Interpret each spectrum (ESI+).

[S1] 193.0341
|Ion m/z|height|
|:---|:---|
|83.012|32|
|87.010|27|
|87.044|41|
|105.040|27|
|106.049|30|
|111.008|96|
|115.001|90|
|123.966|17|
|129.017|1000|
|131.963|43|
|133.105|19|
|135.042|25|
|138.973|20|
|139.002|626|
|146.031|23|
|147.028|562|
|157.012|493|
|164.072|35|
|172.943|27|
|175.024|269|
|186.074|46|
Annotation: Neutral formula C6H8O7 ([M+H]+); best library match Citric acid, SMILES OC(=O)CC(O)(CC(=O)O)C(=O)O. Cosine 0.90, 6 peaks. It comes off at 20 s.
Fragment ions: m/z 111.008 C5H3O3+ (CH6O4 lost) | m/z 129.017 C5H5O4+ (CH2O2 + H2O lost) | m/z 147.028 C5H7O5+ (CH2O2 lost) | m/z 157.012 C6H5O5+ (2 H2O lost) | m/z 175.024 C6H7O6+ (H2O lost)

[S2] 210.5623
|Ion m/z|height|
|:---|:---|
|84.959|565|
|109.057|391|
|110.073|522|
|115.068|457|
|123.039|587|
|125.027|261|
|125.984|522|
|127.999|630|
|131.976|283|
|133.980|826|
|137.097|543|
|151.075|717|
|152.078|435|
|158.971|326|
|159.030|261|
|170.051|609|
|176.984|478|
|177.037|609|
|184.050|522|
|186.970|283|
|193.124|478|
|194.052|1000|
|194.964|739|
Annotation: Not annotated. It comes off at 74 s.

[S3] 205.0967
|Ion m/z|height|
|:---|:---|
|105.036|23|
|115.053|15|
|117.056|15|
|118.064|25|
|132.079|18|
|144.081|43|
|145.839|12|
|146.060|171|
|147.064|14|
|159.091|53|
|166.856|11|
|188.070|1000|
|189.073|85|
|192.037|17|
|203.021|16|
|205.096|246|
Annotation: C11H12N2O2, seen as [M+H]+. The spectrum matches Tryptophan, NC(Cc1c[nH]c2ccccc12)C(=O)O (MSI level 2). The isomer O=C(O)CNCc1c[nH]c2ccccc12 fits about as well. Belongs to Indoles and derivatives. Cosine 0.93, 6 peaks. It comes off at 79 s.
Fragment ions: m/z 118.064 C8H8N+ (C3H5NO2 lost) | m/z 144.081 C10H10N+ (CH3NO2 lost) | m/z 146.060 C9H8NO+ (C2H5NO lost) | m/z 159.091 C10H11N2+ (CH2O2 lost) | m/z 188.070 C11H10NO2+ (NH3 lost) | m/z 205.096 C11H13N2O2+ (precursor)

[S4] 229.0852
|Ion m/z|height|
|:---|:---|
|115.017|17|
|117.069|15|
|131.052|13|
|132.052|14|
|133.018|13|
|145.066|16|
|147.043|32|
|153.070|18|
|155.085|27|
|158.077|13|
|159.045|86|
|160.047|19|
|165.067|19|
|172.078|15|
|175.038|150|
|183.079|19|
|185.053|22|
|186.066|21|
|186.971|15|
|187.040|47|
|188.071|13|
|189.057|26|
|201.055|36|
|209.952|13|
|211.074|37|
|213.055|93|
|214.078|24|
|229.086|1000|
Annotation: Ion formula C14H13O3+; adduct and structure open. It comes off at 95 s.
Fragment ions: m/z 117.069 C9H9+ | m/z 147.043 C9H7O2+ (C5H6O lost) | m/z 153.070 C12H9+ (C2H4O3 lost) | m/z 155.085 C12H11+ (C2H2O3 lost) | m/z 159.045 C10H7O2+ (C4H6O lost) | m/z 175.038 C10H7O3+ (C4H6 lost) | m/z 183.079 C13H11O+ (CH2O2 lost) | m/z 187.040 C11H7O3+ (C3H6 lost) | m/z 201.055 C12H9O3+ (C2H4 lost) | m/z 211.074 C14H11O2+ (H2O lost) | m/z 213.055 C13H9O3+ (CH4 lost) | m/z 229.086 C14H13O3+ (precursor)

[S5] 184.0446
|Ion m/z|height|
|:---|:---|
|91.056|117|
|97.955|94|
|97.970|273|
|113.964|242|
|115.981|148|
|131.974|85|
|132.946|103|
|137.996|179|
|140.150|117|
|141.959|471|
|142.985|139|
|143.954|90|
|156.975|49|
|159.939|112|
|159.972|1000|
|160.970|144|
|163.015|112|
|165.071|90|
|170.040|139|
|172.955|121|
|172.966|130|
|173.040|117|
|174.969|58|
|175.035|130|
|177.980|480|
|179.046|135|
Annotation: Unknown. It comes off at 107 s.

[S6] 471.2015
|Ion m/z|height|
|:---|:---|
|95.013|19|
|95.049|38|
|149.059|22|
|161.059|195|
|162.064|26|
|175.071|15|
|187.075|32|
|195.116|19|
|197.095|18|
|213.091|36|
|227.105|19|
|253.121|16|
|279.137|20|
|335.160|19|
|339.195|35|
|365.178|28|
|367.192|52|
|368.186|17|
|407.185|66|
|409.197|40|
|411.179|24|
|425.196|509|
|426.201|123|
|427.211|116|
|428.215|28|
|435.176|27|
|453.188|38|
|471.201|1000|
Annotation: Formula C26H30O8, ion [M+H]+. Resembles Limonin (CC1(C)OC2CC(=O)OCC23C1CC(=O)C1(C)C3CCC2(C)C(c3ccoc3)OC(=O)C3OC321) but not peak for peak; possibly an isomer. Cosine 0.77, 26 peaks. It comes off at 157 s.
Fragment ions: m/z 95.013 C5H3O2+ | m/z 95.049 C6H7O+ | m/z 149.059 C9H9O2+ | m/z 161.059 C10H9O2+ | m/z 187.075 C12H11O2+ | m/z 197.095 C14H13O+ | m/z 213.091 C14H13O2+ | m/z 253.121 C17H17O2+ | m/z 279.137 C19H19O2+ | m/z 339.195 C22H27O3+ | m/z 367.192 C23H27O4+ | m/z 407.185 C25H27O5+ (CH2O2 + H2O lost) | m/z 409.197 C25H29O5+ (CH2O3 lost) | m/z 411.179 C24H27O6+ (C2H4O2 lost) | m/z 425.196 C25H29O6+ (CH2O2 lost) | m/z 427.211 C25H31O6+ (CO2 lost) | m/z 435.176 C26H27O6+ (2 H2O lost) | m/z 453.188 C26H29O7+ (H2O lost) | m/z 471.201 C26H31O8+ (precursor)

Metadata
Species: Citrus sinensis
Mass spectrometer: maXis 4G
Preparation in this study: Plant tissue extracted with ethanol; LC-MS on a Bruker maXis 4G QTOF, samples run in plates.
Sample metadata: strain: Parson Brown; material: Roots; genotype: rootstock: Sour Orange; health: Non-Survivor; hlb disease rating: 1
Study: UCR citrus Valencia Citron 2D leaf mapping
